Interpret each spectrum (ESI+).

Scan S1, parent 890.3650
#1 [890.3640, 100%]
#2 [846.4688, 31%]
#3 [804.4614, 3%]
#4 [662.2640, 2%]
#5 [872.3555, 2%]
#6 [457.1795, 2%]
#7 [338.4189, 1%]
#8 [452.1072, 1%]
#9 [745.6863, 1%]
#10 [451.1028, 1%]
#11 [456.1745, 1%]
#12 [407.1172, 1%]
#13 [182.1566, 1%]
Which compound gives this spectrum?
No confident match or formula. Observed at 404 s.

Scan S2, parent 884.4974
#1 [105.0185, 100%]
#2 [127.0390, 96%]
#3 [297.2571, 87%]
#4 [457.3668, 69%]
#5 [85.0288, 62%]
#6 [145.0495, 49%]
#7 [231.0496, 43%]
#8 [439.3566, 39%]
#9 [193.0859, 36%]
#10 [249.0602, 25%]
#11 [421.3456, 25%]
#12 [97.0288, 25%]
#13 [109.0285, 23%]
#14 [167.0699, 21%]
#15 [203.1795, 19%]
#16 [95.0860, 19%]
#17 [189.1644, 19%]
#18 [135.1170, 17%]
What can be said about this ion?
C45H74NO16+; most likely C45H70O16 as [M+NH4]+. No structure assigned. Observed at 404 s.
Peak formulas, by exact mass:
85.0288 C4H5O2+
95.0860 C7H11+
97.0288 C5H5O2+
105.0185 C3H5O4+
109.0285 C6H5O2+
127.0390 C6H7O3+
135.1170 C10H15+
145.0495 C6H9O4+
167.0699 C9H11O3+
189.1644 C14H21+
193.0859 C11H13O3+
203.1795 C15H23+
231.0496 C9H11O7+
249.0602 C9H13O8+
297.2571 C22H33+
421.3456 C30H45O+
439.3566 C30H47O2+
457.3668 C30H49O3+

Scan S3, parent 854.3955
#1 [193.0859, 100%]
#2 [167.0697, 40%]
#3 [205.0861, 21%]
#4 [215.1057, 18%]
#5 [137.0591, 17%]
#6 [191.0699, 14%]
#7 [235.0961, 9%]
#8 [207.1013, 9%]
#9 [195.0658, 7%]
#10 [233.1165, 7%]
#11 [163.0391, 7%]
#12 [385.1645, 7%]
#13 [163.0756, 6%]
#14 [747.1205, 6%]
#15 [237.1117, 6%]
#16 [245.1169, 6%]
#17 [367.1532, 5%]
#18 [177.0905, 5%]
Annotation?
Unknown. Observed at 410 s.

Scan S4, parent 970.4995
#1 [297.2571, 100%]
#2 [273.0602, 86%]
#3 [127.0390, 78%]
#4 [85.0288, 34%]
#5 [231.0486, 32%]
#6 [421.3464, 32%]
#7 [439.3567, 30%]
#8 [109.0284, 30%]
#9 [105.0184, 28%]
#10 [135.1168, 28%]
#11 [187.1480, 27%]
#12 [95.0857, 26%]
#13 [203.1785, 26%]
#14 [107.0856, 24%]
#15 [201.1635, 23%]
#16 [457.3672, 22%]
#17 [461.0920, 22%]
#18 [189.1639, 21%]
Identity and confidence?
C48H76NO19+; most likely C48H72O19 as [M+NH4]+. No structure assigned. Observed at 411 s.
Peak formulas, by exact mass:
85.0288 C4H5O2+
95.0857 C7H11+
105.0184 C3H5O4+
107.0856 C8H11+
109.0284 C6H5O2+
127.0390 C6H7O3+
135.1168 C10H15+
187.1480 C14H19+
189.1639 C14H21+
201.1635 C15H21+
273.0602 C11H13O8+
297.2571 C22H33+
421.3464 C30H45O+
439.3567 C30H47O2+
457.3672 C30H49O3+
461.0920 C18H21O14+

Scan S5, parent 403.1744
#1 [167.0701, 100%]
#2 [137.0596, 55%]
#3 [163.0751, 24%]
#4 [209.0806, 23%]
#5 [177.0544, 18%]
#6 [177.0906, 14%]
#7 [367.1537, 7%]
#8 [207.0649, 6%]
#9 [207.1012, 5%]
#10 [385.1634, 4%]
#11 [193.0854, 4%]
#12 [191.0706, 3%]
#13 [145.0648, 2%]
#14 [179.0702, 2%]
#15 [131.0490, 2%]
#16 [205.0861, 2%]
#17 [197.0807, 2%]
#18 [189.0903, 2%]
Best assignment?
Ion formula C22H27O7+; adduct and structure open. Observed at 418 s.
Peak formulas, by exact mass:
137.0596 C8H9O2+
163.0751 C10H11O2+
167.0701 C9H11O3+
177.0544 C10H9O3+
177.0906 C11H13O2+
207.0649 C11H11O4+
207.1012 C12H15O3+
209.0806 C11H13O4+
367.1537 C22H23O5+ loss of 2 H2O
385.1634 C22H25O6+ loss of H2O

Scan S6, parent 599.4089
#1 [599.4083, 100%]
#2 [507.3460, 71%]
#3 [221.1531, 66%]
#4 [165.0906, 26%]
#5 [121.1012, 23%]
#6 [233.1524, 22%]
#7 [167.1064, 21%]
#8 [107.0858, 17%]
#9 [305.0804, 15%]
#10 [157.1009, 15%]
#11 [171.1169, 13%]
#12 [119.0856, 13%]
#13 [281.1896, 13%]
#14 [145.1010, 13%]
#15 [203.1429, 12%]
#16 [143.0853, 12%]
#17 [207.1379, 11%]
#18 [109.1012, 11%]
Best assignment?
Ion formula C40H55O4+; adduct and structure open. Observed at 437 s.
Peak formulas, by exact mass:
107.0858 C8H11+
109.1012 C8H13+
119.0856 C9H11+
121.1012 C9H13+
143.0853 C11H11+
145.1010 C11H13+
157.1009 C12H13+
165.0906 C10H13O2+
167.1064 C10H15O2+
171.1169 C13H15+
203.1429 C14H19O+
207.1379 C13H19O2+
221.1531 C14H21O2+
281.1896 C20H25O+
305.0804 C19H13O4+
507.3460 C33H47O4+ loss of C7H8
599.4083 C40H55O4+ (precursor)

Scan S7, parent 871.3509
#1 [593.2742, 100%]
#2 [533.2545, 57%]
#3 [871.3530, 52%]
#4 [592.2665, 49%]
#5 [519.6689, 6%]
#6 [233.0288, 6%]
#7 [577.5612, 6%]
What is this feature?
No confident match or formula. Observed at 442 s.

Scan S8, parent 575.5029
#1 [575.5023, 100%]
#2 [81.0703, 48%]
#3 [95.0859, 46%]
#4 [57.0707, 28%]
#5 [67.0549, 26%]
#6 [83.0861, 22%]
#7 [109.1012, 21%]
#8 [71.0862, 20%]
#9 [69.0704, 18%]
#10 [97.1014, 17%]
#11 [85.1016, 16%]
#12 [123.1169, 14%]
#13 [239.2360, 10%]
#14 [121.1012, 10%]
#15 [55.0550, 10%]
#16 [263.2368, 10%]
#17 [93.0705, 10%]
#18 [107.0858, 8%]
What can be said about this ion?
Ion formula C37H67O4+; adduct and structure open. Observed at 449 s.
Peak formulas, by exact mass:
55.0550 C4H7+
57.0707 C4H9+
67.0549 C5H7+
69.0704 C5H9+
71.0862 C5H11+
81.0703 C6H9+
83.0861 C6H11+
85.1016 C6H13+
93.0705 C7H9+
95.0859 C7H11+
97.1014 C7H13+
107.0858 C8H11+
109.1012 C8H13+
121.1012 C9H13+
123.1169 C9H15+
263.2368 C18H31O+
575.5023 C37H67O4+ (precursor)

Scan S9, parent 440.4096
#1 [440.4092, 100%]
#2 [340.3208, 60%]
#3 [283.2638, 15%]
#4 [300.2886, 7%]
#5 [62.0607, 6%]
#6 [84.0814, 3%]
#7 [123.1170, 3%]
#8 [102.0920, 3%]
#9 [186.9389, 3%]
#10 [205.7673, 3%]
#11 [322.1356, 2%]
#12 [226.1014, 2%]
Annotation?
C27H54NO3+; most likely C27H53NO3 as [M+H]+. No structure assigned. Observed at 451 s.
Possible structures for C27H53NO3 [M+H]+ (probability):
CCCCCCCCCCCCCCCC(=O)OCCN1C(C)(C)CC(O)CC1(C)C (in silico), p=20%
other, p=80%
Peak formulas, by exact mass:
62.0607 C2H8NO+
84.0814 C5H10N+
102.0920 C5H12NO+
123.1170 C9H15+
283.2638 C18H35O2+
340.3208 C21H42NO2+
440.4092 C27H54NO3+ (precursor)

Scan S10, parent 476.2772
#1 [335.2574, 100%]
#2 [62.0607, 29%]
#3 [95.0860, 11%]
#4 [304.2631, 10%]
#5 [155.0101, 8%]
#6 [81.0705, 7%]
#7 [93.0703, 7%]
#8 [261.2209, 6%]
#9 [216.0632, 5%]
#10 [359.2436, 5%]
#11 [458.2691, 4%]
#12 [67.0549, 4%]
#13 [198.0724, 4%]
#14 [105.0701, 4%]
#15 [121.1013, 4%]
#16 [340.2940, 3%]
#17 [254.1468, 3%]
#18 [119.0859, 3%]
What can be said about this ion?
LPE 18:3, C23H42NO7P, [M+H]+; lysophosphatidylethanolamine by its class-specific fragments. Double-bond position and branching are not determined. Observed at 452 s.
Peak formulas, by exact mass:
62.0607 C2H8NO+
67.0549 C5H7+
81.0705 C6H9+
93.0703 C7H9+
95.0860 C7H11+
155.0101 C3H8O5P+
216.0632 C5H15NO6P+
261.2209 C18H29O+
304.2631 C20H34NO+
335.2574 C21H35O3+
458.2691 C23H41NO6P+ loss of H2O

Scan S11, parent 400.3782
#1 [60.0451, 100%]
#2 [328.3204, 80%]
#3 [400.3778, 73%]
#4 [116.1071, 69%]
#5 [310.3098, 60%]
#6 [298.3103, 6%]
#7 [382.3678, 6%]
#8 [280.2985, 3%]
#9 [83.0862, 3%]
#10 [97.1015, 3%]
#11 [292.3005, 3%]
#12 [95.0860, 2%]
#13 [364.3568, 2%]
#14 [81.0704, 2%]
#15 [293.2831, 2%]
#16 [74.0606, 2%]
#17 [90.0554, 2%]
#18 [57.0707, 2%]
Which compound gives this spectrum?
Best formula C24H49NO3 as [M+H]+; not identified further. Observed at 459 s.
Peak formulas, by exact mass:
60.0451 C2H6NO+
116.1071 C6H14NO+
298.3103 C19H40NO+
310.3098 C20H40NO+ loss of C4H10O2
328.3204 C20H42NO2+ loss of C4H8O
382.3678 C24H48NO2+ loss of H2O
400.3778 C24H50NO3+ (precursor)

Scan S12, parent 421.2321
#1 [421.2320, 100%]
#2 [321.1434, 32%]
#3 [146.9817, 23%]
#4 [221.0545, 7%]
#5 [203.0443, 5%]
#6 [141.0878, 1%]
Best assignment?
C18H39NaO7P+; most likely C18H39O7P as [M+Na]+. No structure assigned. Observed at 492 s.
Possible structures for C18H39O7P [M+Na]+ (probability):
Tri(butoxyethyl)phosphate, CCCCOCCOP(=O)(OCCOCCCC)OCCOCCCC, p=17%
other, p=83%
Peak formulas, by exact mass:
146.9817 C2H5NaO4P+
203.0443 C6H13NaO4P+
221.0545 C6H15NaO5P+
321.1434 C12H27NaO6P+
421.2320 C18H39NaO7P+ (precursor)

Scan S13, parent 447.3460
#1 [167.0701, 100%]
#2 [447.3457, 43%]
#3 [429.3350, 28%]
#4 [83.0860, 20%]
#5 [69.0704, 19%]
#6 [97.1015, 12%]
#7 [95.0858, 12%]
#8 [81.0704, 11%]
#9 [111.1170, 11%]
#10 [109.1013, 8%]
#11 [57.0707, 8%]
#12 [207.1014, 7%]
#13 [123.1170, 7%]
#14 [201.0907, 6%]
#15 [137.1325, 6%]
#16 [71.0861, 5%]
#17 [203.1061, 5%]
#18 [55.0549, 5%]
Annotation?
Ion formula C28H47O4+; adduct and structure open. Observed at 503 s.
Peak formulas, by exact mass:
55.0549 C4H7+
57.0707 C4H9+
69.0704 C5H9+
71.0861 C5H11+
81.0704 C6H9+
83.0860 C6H11+
95.0858 C7H11+
97.1015 C7H13+
109.1013 C8H13+
111.1170 C8H15+
123.1170 C9H15+
137.1325 C10H17+
167.0701 C9H11O3+
201.0907 C13H13O2+
203.1061 C13H15O2+
207.1014 C12H15O3+
429.3350 C28H45O3+ loss of H2O
447.3457 C28H47O4+ (precursor)

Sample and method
Organism or sample type: Alpinia officinarum
MS platform: Orbitrap Fusion
Setting: botanical garden, adult live plants
Material: leaf
Title: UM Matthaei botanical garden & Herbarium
